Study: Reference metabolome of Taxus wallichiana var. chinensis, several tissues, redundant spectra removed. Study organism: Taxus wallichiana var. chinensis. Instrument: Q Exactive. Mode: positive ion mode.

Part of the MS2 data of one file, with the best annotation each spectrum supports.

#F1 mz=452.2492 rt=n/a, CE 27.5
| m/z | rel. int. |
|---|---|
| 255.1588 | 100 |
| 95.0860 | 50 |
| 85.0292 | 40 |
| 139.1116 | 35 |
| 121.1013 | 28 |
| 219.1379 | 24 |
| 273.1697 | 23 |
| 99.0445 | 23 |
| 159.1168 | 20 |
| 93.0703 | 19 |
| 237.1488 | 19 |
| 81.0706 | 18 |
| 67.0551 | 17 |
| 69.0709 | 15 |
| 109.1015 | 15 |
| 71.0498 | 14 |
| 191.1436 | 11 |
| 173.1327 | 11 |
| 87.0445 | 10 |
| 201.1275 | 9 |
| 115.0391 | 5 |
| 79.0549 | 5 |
C20H38NO10+; most likely C20H34O10 as [M+NH4]+. No structure assigned.
Peak assignments: m/z 67.0551 C5H7+; m/z 69.0709 C5H9+; m/z 71.0498 C4H7O+; m/z 79.0549 C6H7+; m/z 81.0706 C6H9+; m/z 85.0292 C4H5O2+; m/z 87.0445 C4H7O2+; m/z 93.0703 C7H9+; m/z 95.0860 C7H11+; m/z 99.0445 C5H7O2+; m/z 109.1015 C8H13+; m/z 115.0391 C5H7O3+; m/z 121.1013 C9H13+; m/z 139.1116 C9H15O+; m/z 159.1168 C12H15+; m/z 173.1327 C13H17+; m/z 191.1436 C13H19O+; m/z 201.1275 C14H17O+; m/z 219.1379 C14H19O2+; m/z 237.1488 C14H21O3+; m/z 255.1588 C14H23O4+; m/z 273.1697 C14H25O5+

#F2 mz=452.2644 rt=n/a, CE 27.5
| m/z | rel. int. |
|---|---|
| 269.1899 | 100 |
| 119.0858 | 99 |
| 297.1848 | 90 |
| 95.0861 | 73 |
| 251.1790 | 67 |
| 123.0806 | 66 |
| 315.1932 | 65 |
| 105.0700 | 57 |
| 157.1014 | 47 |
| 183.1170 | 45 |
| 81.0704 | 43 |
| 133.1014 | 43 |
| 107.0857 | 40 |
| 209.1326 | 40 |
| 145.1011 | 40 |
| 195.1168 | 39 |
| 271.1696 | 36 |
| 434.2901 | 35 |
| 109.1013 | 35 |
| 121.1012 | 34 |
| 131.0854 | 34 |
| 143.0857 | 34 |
C24H38NO7+; most likely C24H34O7 as [M+NH4]+. No structure assigned.
Peak assignments: m/z 81.0704 C6H9+; m/z 95.0861 C7H11+; m/z 105.0700 C8H9+; m/z 107.0857 C8H11+; m/z 109.1013 C8H13+; m/z 119.0858 C9H11+; m/z 121.1012 C9H13+; m/z 123.0806 C8H11O+; m/z 131.0854 C10H11+; m/z 133.1014 C10H13+; m/z 143.0857 C11H11+; m/z 145.1011 C11H13+; m/z 157.1014 C12H13+; m/z 183.1170 C14H15+; m/z 195.1168 C15H15+; m/z 209.1326 C16H17+; m/z 269.1899 C19H25O+; m/z 271.1696 C18H23O2+

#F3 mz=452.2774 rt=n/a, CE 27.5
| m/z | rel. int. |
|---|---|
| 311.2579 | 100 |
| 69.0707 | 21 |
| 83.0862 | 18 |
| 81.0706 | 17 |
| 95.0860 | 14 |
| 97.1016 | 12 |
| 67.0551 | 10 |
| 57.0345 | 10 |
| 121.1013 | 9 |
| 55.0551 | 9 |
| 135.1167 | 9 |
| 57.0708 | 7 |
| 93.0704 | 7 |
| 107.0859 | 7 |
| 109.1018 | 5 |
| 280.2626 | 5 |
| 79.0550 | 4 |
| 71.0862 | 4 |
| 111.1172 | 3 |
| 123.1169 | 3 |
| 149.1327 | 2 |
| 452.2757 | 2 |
[M+H]+ of LPE 16:1, C21H42NO7P (rule-based lipid annotation).
Peak assignments: m/z 55.0551 C4H7+; m/z 57.0345 C3H5O+; m/z 57.0708 C4H9+; m/z 67.0551 C5H7+; m/z 69.0707 C5H9+; m/z 81.0706 C6H9+; m/z 83.0862 C6H11+; m/z 93.0704 C7H9+; m/z 95.0860 C7H11+; m/z 97.1016 C7H13+; m/z 107.0859 C8H11+; m/z 109.1018 C8H13+; m/z 121.1013 C9H13+; m/z 135.1167 C10H15+; m/z 311.2579 C19H35O3+; m/z 452.2757 C21H43NO7P+ precursor

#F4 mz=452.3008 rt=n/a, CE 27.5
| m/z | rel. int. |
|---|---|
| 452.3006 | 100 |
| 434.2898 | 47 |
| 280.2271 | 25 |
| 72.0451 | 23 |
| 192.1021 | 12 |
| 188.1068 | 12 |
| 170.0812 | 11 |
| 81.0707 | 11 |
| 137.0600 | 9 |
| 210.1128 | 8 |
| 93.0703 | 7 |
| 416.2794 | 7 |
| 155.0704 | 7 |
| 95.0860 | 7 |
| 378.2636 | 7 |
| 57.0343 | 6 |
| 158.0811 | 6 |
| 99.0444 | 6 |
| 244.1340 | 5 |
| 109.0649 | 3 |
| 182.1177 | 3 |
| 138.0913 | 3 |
Ion formula C25H42NO6+; adduct and structure open.
Peak assignments: m/z 57.0343 C3H5O+; m/z 72.0451 C3H6NO+; m/z 81.0707 C6H9+; m/z 93.0703 C7H9+; m/z 95.0860 C7H11+; m/z 99.0444 C5H7O2+; m/z 109.0649 C7H9O+; m/z 137.0600 C8H9O2+; m/z 138.0913 C8H12NO+; m/z 155.0704 C8H11O3+; m/z 158.0811 C7H12NO3+; m/z 170.0812 C8H12NO3+; m/z 182.1177 C10H16NO2+; m/z 188.1068 C12H14NO+; m/z 192.1021 C11H14NO2+; m/z 210.1128 C11H16NO3+; m/z 244.1340 C15H18NO2+; m/z 280.2271 C17H30NO2+; m/z 378.2636 C22H36NO4+; m/z 416.2794 C25H38NO4+; m/z 434.2898 C25H40NO5+; m/z 452.3006 C25H42NO6+ precursor

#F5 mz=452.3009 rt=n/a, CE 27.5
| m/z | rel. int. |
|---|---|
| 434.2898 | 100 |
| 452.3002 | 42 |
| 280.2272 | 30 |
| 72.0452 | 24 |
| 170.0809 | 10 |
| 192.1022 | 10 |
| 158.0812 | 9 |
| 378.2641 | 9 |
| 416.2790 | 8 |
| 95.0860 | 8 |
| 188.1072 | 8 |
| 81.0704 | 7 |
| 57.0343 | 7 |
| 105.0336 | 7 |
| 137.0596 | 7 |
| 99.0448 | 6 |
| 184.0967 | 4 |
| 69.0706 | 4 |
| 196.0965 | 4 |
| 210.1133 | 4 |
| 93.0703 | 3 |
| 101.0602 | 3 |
Ion formula C25H42NO6+; adduct and structure open.
Peak assignments: m/z 57.0343 C3H5O+; m/z 72.0452 C3H6NO+; m/z 81.0704 C6H9+; m/z 95.0860 C7H11+; m/z 99.0448 C5H7O2+; m/z 105.0336 C7H5O+; m/z 137.0596 C8H9O2+; m/z 158.0812 C7H12NO3+; m/z 170.0809 C8H12NO3+; m/z 184.0967 C9H14NO3+; m/z 188.1072 C12H14NO+; m/z 192.1022 C11H14NO2+; m/z 280.2272 C17H30NO2+; m/z 378.2641 C22H36NO4+; m/z 416.2790 C25H38NO4+; m/z 434.2898 C25H40NO5+; m/z 452.3002 C25H42NO6+ precursor

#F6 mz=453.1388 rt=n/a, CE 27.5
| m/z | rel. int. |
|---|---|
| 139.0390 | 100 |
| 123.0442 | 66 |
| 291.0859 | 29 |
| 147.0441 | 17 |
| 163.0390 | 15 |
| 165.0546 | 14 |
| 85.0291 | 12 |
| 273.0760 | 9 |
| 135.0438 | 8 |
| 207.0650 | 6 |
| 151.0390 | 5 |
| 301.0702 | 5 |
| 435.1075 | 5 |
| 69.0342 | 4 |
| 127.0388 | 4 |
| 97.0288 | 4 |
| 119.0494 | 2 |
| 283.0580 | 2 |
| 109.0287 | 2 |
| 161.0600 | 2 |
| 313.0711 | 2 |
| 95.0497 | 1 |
C21H25O11+; most likely C21H24O11 as [M+H]+. No structure assigned. Class: Flavonoids.
Possible structures for C21H24O11 [M+H]+ (probability): Catechin 7-O-glucopyranoside, OCC1OC(Oc2cc(O)c3c(c2)OC(c2ccc(O)c(O)c2)C(O)C3)C(O)C(O)C1O: 0.50; Catechin-5-O-glucoside, OCC1OC(Oc2cc(O)cc3c2CC(O)C(c2ccc(O)c(O)c2)O3)C(O)C(O)C1O: 0.17; Catechin 4'-O-glucopyranoside, OCC1OC(Oc2ccc(C3Oc4cc(O)cc(O)c4CC3O)cc2O)C(O)C(O)C1O: 0.07; Catechin 3'-glucoside, OCC1OC(Oc2cc(C3Oc4cc(O)cc(O)c4CC3O)ccc2O)C(O)C(O)C1O: 0.05; none of these: 0.21
Peak assignments: m/z 69.0342 C4H5O+; m/z 85.0291 C4H5O2+; m/z 97.0288 C5H5O2+; m/z 123.0442 C7H7O2+; m/z 127.0388 C6H7O3+; m/z 135.0438 C8H7O2+; m/z 139.0390 C7H7O3+; m/z 147.0441 C9H7O2+; m/z 151.0390 C8H7O3+; m/z 163.0390 C9H7O3+; m/z 165.0546 C9H9O3+; m/z 207.0650 C11H11O4+; m/z 273.0760 C15H13O5+; m/z 291.0859 C15H15O6+; m/z 301.0702 C16H13O6+

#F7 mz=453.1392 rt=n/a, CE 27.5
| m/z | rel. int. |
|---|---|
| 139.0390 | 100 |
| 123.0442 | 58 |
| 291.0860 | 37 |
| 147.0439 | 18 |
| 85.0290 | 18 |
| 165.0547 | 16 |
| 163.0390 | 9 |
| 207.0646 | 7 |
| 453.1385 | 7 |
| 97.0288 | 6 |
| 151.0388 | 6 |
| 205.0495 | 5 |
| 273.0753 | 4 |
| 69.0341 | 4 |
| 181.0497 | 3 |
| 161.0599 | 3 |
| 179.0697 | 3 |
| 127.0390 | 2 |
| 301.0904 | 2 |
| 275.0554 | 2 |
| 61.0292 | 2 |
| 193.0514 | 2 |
C21H25O11+; most likely C21H24O11 as [M+H]+. No structure assigned. Class: Flavonoids.
Possible structures for C21H24O11 [M+H]+ (probability): Catechin 7-O-glucopyranoside, OCC1OC(Oc2cc(O)c3c(c2)OC(c2ccc(O)c(O)c2)C(O)C3)C(O)C(O)C1O: 0.50; Catechin-5-O-glucoside, OCC1OC(Oc2cc(O)cc3c2CC(O)C(c2ccc(O)c(O)c2)O3)C(O)C(O)C1O: 0.17; Catechin 4'-O-glucopyranoside, OCC1OC(Oc2ccc(C3Oc4cc(O)cc(O)c4CC3O)cc2O)C(O)C(O)C1O: 0.07; Catechin 3'-glucoside, OCC1OC(Oc2cc(C3Oc4cc(O)cc(O)c4CC3O)ccc2O)C(O)C(O)C1O: 0.05; none of these: 0.21
Peak assignments: m/z 69.0341 C4H5O+; m/z 85.0290 C4H5O2+; m/z 97.0288 C5H5O2+; m/z 123.0442 C7H7O2+; m/z 139.0390 C7H7O3+; m/z 147.0439 C9H7O2+; m/z 151.0388 C8H7O3+; m/z 163.0390 C9H7O3+; m/z 165.0547 C9H9O3+; m/z 205.0495 C11H9O4+; m/z 207.0646 C11H11O4+; m/z 273.0753 C15H13O5+; m/z 291.0860 C15H15O6+; m/z 453.1385 C21H25O11+ precursor

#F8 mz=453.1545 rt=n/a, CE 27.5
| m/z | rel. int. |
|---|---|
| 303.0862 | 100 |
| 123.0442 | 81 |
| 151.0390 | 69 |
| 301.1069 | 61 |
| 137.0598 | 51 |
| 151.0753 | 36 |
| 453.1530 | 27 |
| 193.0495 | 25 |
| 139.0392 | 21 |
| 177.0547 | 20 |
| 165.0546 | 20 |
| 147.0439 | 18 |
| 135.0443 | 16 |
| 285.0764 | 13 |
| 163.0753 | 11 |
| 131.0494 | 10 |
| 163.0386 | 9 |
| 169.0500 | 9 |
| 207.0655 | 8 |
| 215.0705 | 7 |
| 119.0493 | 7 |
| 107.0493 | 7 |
Ion formula C25H25O8+; adduct and structure open.
Peak assignments: m/z 107.0493 C7H7O+; m/z 119.0493 C8H7O+; m/z 123.0442 C7H7O2+; m/z 131.0494 C9H7O+; m/z 135.0443 C8H7O2+; m/z 137.0598 C8H9O2+; m/z 139.0392 C7H7O3+; m/z 147.0439 C9H7O2+; m/z 151.0390 C8H7O3+; m/z 151.0753 C9H11O2+; m/z 163.0386 C9H7O3+; m/z 163.0753 C10H11O2+; m/z 165.0546 C9H9O3+; m/z 169.0500 C8H9O4+; m/z 177.0547 C10H9O3+; m/z 193.0495 C10H9O4+; m/z 207.0655 C11H11O4+; m/z 215.0705 C13H11O3+; m/z 285.0764 C16H13O5+; m/z 301.1069 C17H17O5+; m/z 303.0862 C16H15O6+; m/z 453.1530 C25H25O8+ precursor

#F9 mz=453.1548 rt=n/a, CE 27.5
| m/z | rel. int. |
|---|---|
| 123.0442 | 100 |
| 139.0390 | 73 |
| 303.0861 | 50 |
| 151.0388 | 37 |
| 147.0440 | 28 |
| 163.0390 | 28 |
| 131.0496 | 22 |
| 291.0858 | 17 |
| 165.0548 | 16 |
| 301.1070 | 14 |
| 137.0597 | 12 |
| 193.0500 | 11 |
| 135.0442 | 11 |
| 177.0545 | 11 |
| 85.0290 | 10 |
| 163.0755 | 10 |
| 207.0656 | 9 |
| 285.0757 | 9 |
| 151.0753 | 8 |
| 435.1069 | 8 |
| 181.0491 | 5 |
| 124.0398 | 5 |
C25H25O8+; most likely C25H24O8 as [M+H]+. No structure assigned. Class: Flavonoids.
Peak assignments: m/z 85.0290 C4H5O2+; m/z 123.0442 C7H7O2+; m/z 131.0496 C9H7O+; m/z 135.0442 C8H7O2+; m/z 137.0597 C8H9O2+; m/z 139.0390 C7H7O3+; m/z 147.0440 C9H7O2+; m/z 151.0388 C8H7O3+; m/z 151.0753 C9H11O2+; m/z 163.0390 C9H7O3+; m/z 163.0755 C10H11O2+; m/z 165.0548 C9H9O3+; m/z 177.0545 C10H9O3+; m/z 181.0491 C9H9O4+; m/z 193.0500 C10H9O4+; m/z 207.0656 C11H11O4+; m/z 285.0757 C16H13O5+; m/z 291.0858 C15H15O6+; m/z 301.1070 C17H17O5+; m/z 303.0861 C16H15O6+

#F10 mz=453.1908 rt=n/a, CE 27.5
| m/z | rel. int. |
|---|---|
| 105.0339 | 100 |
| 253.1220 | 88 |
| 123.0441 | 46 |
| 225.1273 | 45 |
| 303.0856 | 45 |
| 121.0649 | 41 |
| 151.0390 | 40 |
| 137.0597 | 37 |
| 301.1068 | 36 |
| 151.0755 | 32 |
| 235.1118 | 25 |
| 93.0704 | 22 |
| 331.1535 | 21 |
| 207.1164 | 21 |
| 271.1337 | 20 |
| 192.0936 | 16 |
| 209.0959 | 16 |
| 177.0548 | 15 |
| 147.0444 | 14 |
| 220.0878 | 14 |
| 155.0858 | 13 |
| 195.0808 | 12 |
Best ion formula, uncertain: C26H29O7+.
Peak assignments: m/z 93.0704 C7H9+; m/z 105.0339 C7H5O+; m/z 121.0649 C8H9O+; m/z 123.0441 C7H7O2+; m/z 137.0597 C8H9O2+; m/z 147.0444 C9H7O2+; m/z 151.0390 C8H7O3+; m/z 151.0755 C9H11O2+; m/z 155.0858 C12H11+; m/z 177.0548 C10H9O3+; m/z 192.0936 C15H12+•; m/z 195.0808 C14H11O+; m/z 207.1164 C16H15+; m/z 209.0959 C15H13O+; m/z 220.0878 C16H12O+•; m/z 225.1273 C16H17O+; m/z 235.1118 C17H15O+; m/z 253.1220 C17H17O2+; m/z 271.1337 C17H19O3+; m/z 301.1068 C17H17O5+; m/z 303.0856 C16H15O6+; m/z 331.1535 C19H23O5+

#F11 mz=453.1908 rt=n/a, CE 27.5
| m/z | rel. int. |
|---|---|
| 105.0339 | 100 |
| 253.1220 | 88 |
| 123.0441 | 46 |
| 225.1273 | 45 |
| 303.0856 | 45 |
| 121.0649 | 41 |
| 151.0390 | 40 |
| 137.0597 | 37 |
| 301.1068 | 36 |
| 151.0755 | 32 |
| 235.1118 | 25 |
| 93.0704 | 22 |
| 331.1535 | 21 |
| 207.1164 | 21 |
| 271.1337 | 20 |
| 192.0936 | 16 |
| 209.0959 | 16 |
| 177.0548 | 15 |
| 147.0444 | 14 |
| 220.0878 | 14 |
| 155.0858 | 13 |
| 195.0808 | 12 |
Best ion formula, uncertain: C26H29O7+.
Peak assignments: m/z 93.0704 C7H9+; m/z 105.0339 C7H5O+; m/z 121.0649 C8H9O+; m/z 123.0441 C7H7O2+; m/z 137.0597 C8H9O2+; m/z 147.0444 C9H7O2+; m/z 151.0390 C8H7O3+; m/z 151.0755 C9H11O2+; m/z 155.0858 C12H11+; m/z 177.0548 C10H9O3+; m/z 192.0936 C15H12+•; m/z 195.0808 C14H11O+; m/z 207.1164 C16H15+; m/z 209.0959 C15H13O+; m/z 220.0878 C16H12O+•; m/z 225.1273 C16H17O+; m/z 235.1118 C17H15O+; m/z 253.1220 C17H17O2+; m/z 271.1337 C17H19O3+; m/z 301.1068 C17H17O5+; m/z 303.0856 C16H15O6+; m/z 331.1535 C19H23O5+

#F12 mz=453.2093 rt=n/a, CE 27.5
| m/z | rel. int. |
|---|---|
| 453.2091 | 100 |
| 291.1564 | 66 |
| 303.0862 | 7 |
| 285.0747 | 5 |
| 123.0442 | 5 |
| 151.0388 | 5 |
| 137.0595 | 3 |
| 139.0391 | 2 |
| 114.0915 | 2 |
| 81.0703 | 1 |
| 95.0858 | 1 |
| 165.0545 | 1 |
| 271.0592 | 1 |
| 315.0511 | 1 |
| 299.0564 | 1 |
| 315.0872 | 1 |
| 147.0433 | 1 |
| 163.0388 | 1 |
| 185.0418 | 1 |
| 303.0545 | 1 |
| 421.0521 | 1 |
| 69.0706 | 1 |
C21H34NaO9+; most likely C21H34O9 as [M+Na]+. No structure assigned.
Peak assignments: m/z 123.0442 C7H7O2+; m/z 137.0595 C8H9O2+; m/z 151.0388 C8H7O3+; m/z 291.1564 C15H24NaO4+; m/z 453.2091 C21H34NaO9+ precursor
